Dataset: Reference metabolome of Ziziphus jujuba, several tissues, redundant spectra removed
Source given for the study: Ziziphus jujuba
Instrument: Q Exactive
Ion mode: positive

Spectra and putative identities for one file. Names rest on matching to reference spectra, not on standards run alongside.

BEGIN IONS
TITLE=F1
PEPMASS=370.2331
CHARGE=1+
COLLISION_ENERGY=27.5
67.055 14 C5H7+
69.071 17 C5H9+
73.040 13 C2H5N2O+
81.070 12 C6H9+
82.066 42 C5H8N+
83.050 12 C5H7O+
84.081 28 C5H10N+
86.097 32 C5H12N+
95.050 16 C6H7O+
109.029 11 C6H5O2+
110.060 100 C6H8NO+
112.076 32 C6H10NO+
129.102 17 C6H13N2O+
137.071 15 C7H9N2O+
139.086 18 C7H11N2O+
148.112 25 C10H14N+
150.127 13 C10H16N+
167.070 17 C9H11O3+
178.122 14 C11H16NO+ (C7H16N2O4 lost)
193.133 51 C11H17N2O+ (C7H15NO4 lost)
195.149 58 C11H19N2O+ (C7H13NO4 lost)
205.134 13 C12H17N2O+ (C6H15NO4 lost)
221.129 13 C12H17N2O2+ (C6H15NO3 lost)
241.154 71 C12H21N2O3+ (C6H11NO2 lost)
251.139 14 C13H19N2O3+ (C5H13NO2 lost)
307.201 14
352.223 44 C18H30N3O4+ (H2O lost)
370.234 21 C18H32N3O5+ (precursor)
END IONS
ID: Likely formula C18H31N3O5 ([M+H]+, ion C18H32N3O5+).

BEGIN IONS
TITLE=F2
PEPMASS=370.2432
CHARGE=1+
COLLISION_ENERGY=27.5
57.071 15 C4H9+
59.050 100 C3H7O+
85.029 12 C4H5O2+
91.054 4 C7H7+
115.112 26 C7H15O+
137.060 6 C8H9O2+
167.070 12 C9H11O3+
173.154 5 C10H21O2+ (C6H15NO6 lost)
187.075 4 C12H11O2+ (C4H25NO6 lost)
191.164 45 C10H23O3+ (C6H13NO5 lost)
207.064 4
208.069 8
339.122 8
END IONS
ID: Likely formula C16H32O8 ([M+NH4]+, ion C16H36NO8+). Likely class: Organooxygen compounds.

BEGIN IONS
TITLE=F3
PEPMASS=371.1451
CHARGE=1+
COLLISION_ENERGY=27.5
56.966 18
69.034 31 C4H5O+
70.066 13 C4H8N+
74.024 12 C2H4NO2+
85.029 73 C4H5O2+
91.059 23
94.066 75 C6H8N+
97.029 31 C5H5O2+
98.976 27
116.986 24
118.065 26 C8H8N+
119.049 15 C8H7O+
120.045 31 C7H6NO+
127.039 20 C6H7O3+
134.997 14
136.062 22
136.076 38 C8H10NO+
137.060 49 C8H9O2+
138.055 18 C7H8NO2+
146.060 54 C9H8NO+
147.044 31 C9H7O2+
150.055 26 C8H8NO2+
174.055 18 C10H8NO2+ (C6H15NO6 lost)
179.070 14 C10H11O3+ (C6H12N2O5 lost)
192.065 93 C10H10NO3+ (C6H13NO5 lost)
209.092 100 C10H13N2O3+ (C6H10O5 lost)
237.028 17 C10H7NO6+•
318.097 12 C16H16NO6+ (2 H2O + NH3 lost)
END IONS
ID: Likely formula C16H22N2O8 ([M+H]+, ion C16H23N2O8+). Likely class: Organooxygen compounds.
Structure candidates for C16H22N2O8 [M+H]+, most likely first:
  NC(CC(=O)c1ccccc1NC1OC(CO)C(O)C(O)C1O)C(=O)O, p=0.45
  none of these, p=0.55

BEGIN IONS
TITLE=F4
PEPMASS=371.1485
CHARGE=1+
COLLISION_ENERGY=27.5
107.049 26 C7H7O+
129.070 19 C10H9+
131.086 15 C10H11+
137.060 100 C8H9O2+
156.057 25 C11H8O+•
159.080 23 C11H11O+
167.070 82 C9H11O3+
175.075 17 C11H11O2+ (C10H12O4 lost)
187.075 33 C12H11O2+ (C9H12O4 lost)
217.086 78 C13H13O3+ (C8H10O3 lost)
233.095 17
234.067 16 C16H10O2+•
239.070 24 C15H11O3+ (C6H12O3 lost)
247.097 30 C14H15O4+ (C7H8O2 lost)
249.090 24 C17H13O2+ (C4H10O4 lost)
261.091 28 C18H13O2+ (C3H10O4 lost)
277.086 24 C18H13O3+ (C3H10O3 lost)
285.075 56 C16H13O5+ (C5H10O lost)
293.117 24 C19H17O3+ (C2H6O3 lost)
300.099 71 C17H16O5+•
301.106 17
309.111 33
321.112 36 C20H17O4+ (CH6O2 lost)
326.114 21
339.122 37 C20H19O5+ (CH4O lost)
341.139 21 C20H21O5+ (CH2O lost)
353.138 71 C21H21O5+ (H2O lost)
371.149 58 C21H23O6+ (precursor)
END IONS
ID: Ion formula C21H23O6+; adduct and structure open.

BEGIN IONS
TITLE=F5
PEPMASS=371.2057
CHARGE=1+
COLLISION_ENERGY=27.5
57.034 18 C3H5O+
67.055 16 C5H7+
69.034 20 C4H5O+
79.055 18 C6H7+
81.070 33 C6H9+
85.029 52 C4H5O2+
91.054 16 C7H7+
93.070 17 C7H9+
95.049 17 C6H7O+
95.086 20 C7H11+
97.029 16 C5H5O2+
105.070 25 C8H9+
107.086 25 C8H11+
109.065 42 C7H9O+
109.101 17 C8H13+
119.085 20 C9H11+
121.101 16 C9H13+
131.085 21 C10H11+
133.101 75 C10H13+
135.080 31 C9H11O+
145.049 21 C6H9O4+
165.127 33 C11H17O+
167.070 32 C9H11O3+
173.132 33 C13H17+ (C6H14O7 lost)
191.143 100 C13H19O+ (C6H12O6 lost)
209.153 26 C13H21O2+ (C6H10O5 lost)
268.136 57
371.206 36 C19H31O7+ (precursor)
END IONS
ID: Ion formula C19H31O7+; adduct and structure open.

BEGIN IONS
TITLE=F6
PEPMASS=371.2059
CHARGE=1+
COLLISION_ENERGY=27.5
61.029 13 C2H5O2+
69.034 31 C4H5O+
69.071 14 C5H9+
79.055 9 C6H7+
81.034 16 C5H5O+
81.070 10 C6H9+
85.029 84 C4H5O2+
91.054 8 C7H7+
93.070 8 C7H9+
95.050 19 C6H7O+
95.086 9 C7H11+
97.029 30 C5H5O2+
99.044 8 C5H7O2+
105.070 10 C8H9+
107.086 12 C8H11+
109.029 11 C6H5O2+
109.065 10 C7H9O+
123.080 20 C8H11O+
127.039 22 C6H7O3+
133.101 9 C10H13+
135.080 31 C9H11O+
145.049 36 C6H9O4+
165.127 58 C11H17O+
167.070 23 C9H11O3+
191.143 100 C13H19O+ (C6H12O6 lost)
193.159 8 C13H21O+ (C6H10O6 lost)
209.153 15 C13H21O2+ (C6H10O5 lost)
371.206 74 C19H31O7+ (precursor)
END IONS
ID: Ion formula C19H31O7+; adduct and structure open.

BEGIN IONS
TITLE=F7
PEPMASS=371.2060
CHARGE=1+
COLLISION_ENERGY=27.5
55.055 18 C4H7+
69.034 21 C4H5O+
69.070 24 C5H9+
79.055 16 C6H7+
81.070 73 C6H9+
83.050 19 C5H7O+
83.086 56 C6H11+
85.029 28 C4H5O2+
93.070 25 C7H9+
95.050 14 C6H7O+
95.086 15 C7H11+
105.070 24 C8H9+
107.086 44 C8H11+
109.065 80 C7H9O+
109.101 53 C8H13+
111.081 20 C7H11O+
121.101 29 C9H13+
123.117 24 C9H15+
127.039 21
131.086 22 C10H11+
133.101 100 C10H13+
135.081 28 C9H11O+
149.132 48 C11H17+
153.091 14
167.143 62
173.132 51 C13H17+ (C6H14O7 lost)
191.143 100 C13H19O+ (C6H12O6 lost)
209.154 62 C13H21O2+ (C6H10O5 lost)
END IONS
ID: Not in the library, but it fragments like 3,5,5-Trimethyl-4-[3-(beta-D-glucopyranosyloxy)butyl]-2-cyclohexene-1-one (CC1=CC(=O)CC(C)(C)C1CCC(C)OC1OC(CO)C(O)C(O)C1O) offset by -2.0157 = -H2. (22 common, 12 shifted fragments) Ion C19H31O7+, neutral C19H30O7. Treat the relationship as a lead only.

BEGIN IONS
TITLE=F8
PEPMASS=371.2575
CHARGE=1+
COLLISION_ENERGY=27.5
67.055 16 C5H7+
81.070 12 C6H9+
91.055 7 C7H7+
93.070 10 C7H9+
95.086 13 C7H11+
105.070 9 C8H9+
107.086 13 C8H11+
109.065 10 C7H9O+
109.101 22 C8H13+
111.081 21 C7H11O+
119.086 17 C9H11+
121.101 7 C9H13+
123.080 80 C8H11O+
131.085 8 C10H11+
133.101 10 C10H13+
135.080 8 C9H11O+
137.096 58 C9H13O+
145.101 10 C11H13+
147.117 5 C11H15+
151.112 21 C10H15O+
159.117 5 C12H15+
175.148 13 C13H19+ (C11H16O3 lost)
177.163 5 C13H21+ (C11H14O3 lost)
187.148 23 C14H19+ (C10H16O3 lost)
189.164 7 C14H21+ (C10H14O3 lost)
307.241 5
325.252 13 C23H33O+ (CH2O2 lost)
371.258 100 C24H35O3+ (precursor)
END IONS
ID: Likely formula C24H34O3 ([M+H]+, ion C24H35O3+).

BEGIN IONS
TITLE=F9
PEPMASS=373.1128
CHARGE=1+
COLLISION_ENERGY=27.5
70.066 4
86.097 10
89.039 8 C7H5+
107.049 5 C7H7O+
117.034 8 C8H5O+
124.039 5
135.044 18 C8H7O2+
145.028 12 C9H5O2+
163.039 100 C9H7O3+
177.055 4 C10H9O3+ (C6H12O7 lost)
END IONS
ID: Likely formula C16H20O10 ([M+H]+, ion C16H21O10+).
Structure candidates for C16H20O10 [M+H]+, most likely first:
  O=C(C=Cc1ccc(O)c(O)c1)OCC(O)C(O)C(O)C(O)C(=O)CO, p=0.10
  COC(=O)C(O)C(O)C(O)C(O)COC(=O)C=Cc1ccc(O)c(O)c1, p=0.05
  none of these, p=0.85

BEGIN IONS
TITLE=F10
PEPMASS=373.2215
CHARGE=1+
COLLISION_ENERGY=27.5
55.055 19 C4H7+
67.055 19 C5H7+
69.071 38 C5H9+
79.055 23 C6H7+
81.070 38 C6H9+
85.029 27 C4H5O2+
91.055 22 C7H7+
93.070 55 C7H9+
95.086 50 C7H11+
99.081 34 C6H11O+
105.070 34 C8H9+
107.086 81 C8H11+
109.065 19 C7H9O+
109.101 23 C8H13+
119.086 56 C9H11+
121.101 46 C9H13+
123.117 30 C9H15+
133.101 82 C10H13+
135.117 51 C10H15+
137.060 47 C8H9O2+
149.132 87 C11H17+
167.070 25 C9H11O3+
172.039 18
175.148 88 C13H19+ (C6H14O7 lost)
193.159 80 C13H21O+ (C6H12O6 lost)
201.054 43 C12H9O3+ (C7H24O4 lost)
204.065 32
211.169 100 C13H23O2+ (C6H10O5 lost)
END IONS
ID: Likely formula C19H32O7 ([M+H]+, ion C19H33O7+). Likely class: Fatty Acyls.

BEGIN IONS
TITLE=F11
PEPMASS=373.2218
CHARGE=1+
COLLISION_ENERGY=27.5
79.055 4 C6H7+
81.070 11 C6H9+
85.029 12 C4H5O2+
91.055 4 C7H7+
93.070 5 C7H9+
95.086 13 C7H11+
97.029 5 C5H5O2+
105.070 10 C8H9+
107.086 9 C8H11+
119.086 45 C9H11+
133.101 53 C10H13+
135.117 12 C10H15+
149.023 21
175.148 100 C13H19+ (C6H14O7 lost)
177.055 4
193.159 11 C13H21O+ (C6H12O6 lost)
201.055 5
211.169 7 C13H23O2+ (C6H10O5 lost)
END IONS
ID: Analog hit: Linarionoside B | CC1=C(CCC(C)OC2OC(CO)C(O)C(O)C2O)C(C)(C)CC(O)C1 | [M+H]+ | delta -2.0157 | -H2. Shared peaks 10, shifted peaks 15. Ion C19H33O7+, neutral C19H32O7. The formula is firmer than the structure.

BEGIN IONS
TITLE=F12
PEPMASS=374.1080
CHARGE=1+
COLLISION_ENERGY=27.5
71.013 4 C3H3O2+
73.029 5 C3H5O2+
85.029 11 C4H5O2+
95.013 5 C5H3O2+
106.029 21 C6H4NO+
124.039 100 C6H6NO2+
141.018 11 C6H5O4+
180.065 17 C9H10NO3+ (C6H10O7 lost)
198.076 89 C9H12NO4+ (C6H8O6 lost)
374.107 11 C15H20NO10+ (precursor)
END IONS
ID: Likely formula C15H19NO10 ([M+H]+, ion C15H20NO10+). Likely class: Organooxygen compounds.
Structure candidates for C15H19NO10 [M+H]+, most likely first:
  O=C(OCC(O)COC1OC(C(=O)O)C(O)C(O)C1O)c1cccnc1 (in silico), p=0.15
  O=C(OCC(CO)OC1OC(C(=O)O)C(O)C(O)C1O)c1cccnc1 (in silico), p=0.06
  none of these, p=0.79

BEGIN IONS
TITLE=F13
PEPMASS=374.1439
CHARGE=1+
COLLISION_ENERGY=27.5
81.034 5 C5H5O+
85.029 5 C4H5O2+
86.097 10 C5H12N+
136.039 100 C7H6NO2+
154.050 49 C7H8NO3+
280.081 14 C13H14NO6+ (C3H10O3 lost)
298.092 12 C13H16NO7+ (C3H8O2 lost)
END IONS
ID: Ion formula probably C16H24NO9+.

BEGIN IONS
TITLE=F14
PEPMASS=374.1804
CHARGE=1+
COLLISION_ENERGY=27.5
85.029 13 C4H5O2+
97.029 4 C5H5O2+
103.054 8 C8H7+
107.049 10 C7H7O+
135.080 10 C9H11O+
139.039 5 C7H7O3+
145.049 4 C6H9O4+
154.062 44 C8H10O3+•
163.075 33 C10H11O2+
180.077 8
195.101 100 C11H15O3+ (C6H13NO5 lost)
196.105 5
END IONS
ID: Likely formula C17H24O8 ([M+NH4]+, ion C17H28NO8+). Likely class: Organooxygen compounds.

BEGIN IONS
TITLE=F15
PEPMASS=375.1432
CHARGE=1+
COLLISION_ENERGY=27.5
69.034 5 C4H5O+
81.034 4 C5H5O+
84.081 4
85.029 4 C4H5O2+
97.029 4 C5H5O2+
122.036 7
127.039 5 C6H7O3+
137.060 100 C8H9O2+
146.060 7
161.059 5 C10H9O2+
167.070 10 C9H11O3+
188.071 6
188.092 8
191.070 6 C11H11O3+ (C9H12O4 lost)
297.112 4 C18H17O4+ (C2H6O3 lost)
309.112 7 C19H17O4+ (CH6O3 lost)
END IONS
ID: Ion formula C20H23O7+; adduct and structure open.
Structure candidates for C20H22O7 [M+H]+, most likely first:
  Nortrachelogenin, COc1cc(CC2COC(=O)C2(O)Cc2ccc(O)c(OC)c2)ccc1O, p=0.06
  COc1cc(C2OCC3(OC3c3ccc(O)c(OC)c3)C2CO)ccc1O, p=0.04
  none of these, p=0.90

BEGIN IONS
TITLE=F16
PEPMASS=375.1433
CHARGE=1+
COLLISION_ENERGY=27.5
69.034 4 C4H5O+
81.034 4 C5H5O+
85.029 4 C4H5O2+
122.036 6
127.039 4 C6H7O3+
137.060 100 C8H9O2+
146.060 5
161.060 6 C10H9O2+
167.070 9 C9H11O3+
175.075 4 C11H11O2+
188.071 5
188.092 8
191.070 4 C11H11O3+ (C9H12O4 lost)
309.111 5
END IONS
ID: Ion formula C20H23O7+; adduct and structure open.
Structure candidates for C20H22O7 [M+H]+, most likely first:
  Nortrachelogenin, COc1cc(CC2COC(=O)C2(O)Cc2ccc(O)c(OC)c2)ccc1O, p=0.06
  COc1cc(C2OCC3(OC3c3ccc(O)c(OC)c3)C2CO)ccc1O, p=0.04
  none of these, p=0.90

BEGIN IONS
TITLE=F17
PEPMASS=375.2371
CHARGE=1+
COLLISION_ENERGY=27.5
55.055 21 C4H7+
61.029 9 C2H5O2+
69.034 33 C4H5O+
69.071 36 C5H9+
71.050 11 C4H7O+
81.034 13 C5H5O+
81.070 27 C6H9+
83.050 11 C5H7O+
83.086 9 C6H11+
85.029 78 C4H5O2+
85.065 20 C5H9O+
93.070 13 C7H9+
95.086 41 C7H11+
97.029 26 C5H5O2+
97.101 12 C7H13+
99.081 24 C6H11O+
107.086 25 C8H11+
109.101 18 C8H13+
121.101 34 C9H13+
127.039 22 C6H7O3+
135.117 18 C10H15+
137.132 20 C10H17+
145.049 14 C6H9O4+
153.127 12 C10H17O+
177.164 100 C13H21+ (C6H14O7 lost)
195.174 45 C13H23O+ (C6H12O6 lost)
213.185 76 C13H25O2+ (C6H10O5 lost)
375.237 12 C19H35O7+ (precursor)
END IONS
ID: Ion formula C19H35O7+; adduct and structure open.

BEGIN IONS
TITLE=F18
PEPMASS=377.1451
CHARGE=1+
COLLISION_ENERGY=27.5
57.034 7 C3H5O+
61.029 3 C2H5O2+
69.034 13 C4H5O+
71.050 3 C4H7O+
73.029 3 C3H5O2+
81.034 4 C5H5O+
99.045 5 C5H7O2+
172.087 26 C10H10N3+
181.086 4
197.128 3
198.066 6 C11H8N3O+ (C6H13NO5 lost)
200.082 4 C11H10N3O+ (C6H11NO5 lost)
216.077 16 C11H10N3O2+ (C6H11NO4 lost)
243.087 64
244.092 3
377.145 100 C17H21N4O6+ (precursor)
END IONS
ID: Putatively Riboflavin (C17H20N4O6, [M+H]+): Cc1cc2nc3c(=O)[nH]c(=O)nc-3n(CC(O)C(O)C(O)CO)c2cc1C

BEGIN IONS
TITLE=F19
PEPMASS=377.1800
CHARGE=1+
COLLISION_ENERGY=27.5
57.034 16 C3H5O+
57.071 100 C4H9+
67.055 13 C5H7+
69.034 8 C4H5O+
71.013 17 C3H3O2+
73.029 23 C3H5O2+
81.070 7 C6H9+
85.029 47 C4H5O2+
95.013 10 C5H3O2+
97.029 16 C5H5O2+
99.008 7 C4H3O3+
101.024 6 C4H5O3+
103.039 6 C4H7O3+
105.070 7 C8H9+
109.101 16 C8H13+
113.024 16 C5H5O3+
119.086 6 C9H11+
120.081 6
127.112 73 C8H15O+
131.034 11 C5H7O4+
141.018 23 C6H5O4+
145.122 10 C8H17O2+
159.029 6 C6H7O5+
201.148 74 C11H21O3+ (C6H8O6 lost)
215.055 6 C9H11O6+ (C8H18O3 lost)
243.159 10 C13H23O4+ (C4H6O5 lost)
359.170 8 C17H27O8+ (H2O lost)
377.180 15 C17H29O9+ (precursor)
END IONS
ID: Ion formula C17H29O9+; adduct and structure open.

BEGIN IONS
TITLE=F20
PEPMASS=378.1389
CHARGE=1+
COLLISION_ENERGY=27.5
53.039 4 C4H5+
69.034 4 C4H5O+
85.029 15 C4H5O2+
95.050 19 C6H7O+
97.029 9 C5H5O2+
123.044 18 C7H7O2+
125.024 4 C6H5O3+
127.039 5 C6H7O3+
130.086 4
140.047 94 C7H8O3+•
145.049 4 C6H9O4+
155.070 39 C8H11O3+
180.087 6 C6H14NO5+ (C9H10O5 lost)
181.049 10 C9H9O4+ (C6H15NO6 lost)
199.060 100 C9H11O5+ (C6H13NO5 lost)
END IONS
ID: Glucosyringic acid, COc1cc(C(=O)O)cc(OC)c1OC1OC(CO)C(O)C(O)C1O or a close isomer (C15H20O10, [M+NH4]+). Likely class: Tannins.
Structure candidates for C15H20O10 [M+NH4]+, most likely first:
  Glucosyringic acid, COc1cc(C(=O)O)cc(OC)c1OC1OC(CO)C(O)C(O)C1O, p=0.40
  Benzoic acid + 1O, 2MeO, O-Hex, COc1cc(C(=O)OC2OC(CO)C(O)C(O)C2O)cc(OC)c1O, p=0.12
  none of these, p=0.48

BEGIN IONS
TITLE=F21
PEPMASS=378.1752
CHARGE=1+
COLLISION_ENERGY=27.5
85.029 5 C4H5O2+
112.076 5
130.086 100
137.059 5 C8H9O2+
292.139 5 C12H22NO7+ (C4H6O2 lost)
378.175 7 C16H28NO9+ (precursor)
END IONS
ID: Ion formula probably C16H28NO9+.

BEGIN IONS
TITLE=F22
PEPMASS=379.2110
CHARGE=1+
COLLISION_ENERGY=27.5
69.034 7 C4H5O+
85.029 31 C4H5O2+
97.029 6 C5H5O2+
105.070 6 C8H9+
121.065 4 C8H9O+
127.039 8 C6H7O3+
133.101 6 C10H13+
146.072 4
147.080 8 C10H11O+
161.096 100 C11H13O+
175.112 23 C12H15O+
217.158 96 C15H21O+ (C6H10O5 lost)
218.161 6
379.211 5 C21H31O6+ (precursor)
END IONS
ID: Ion formula C21H31O6+; adduct and structure open.
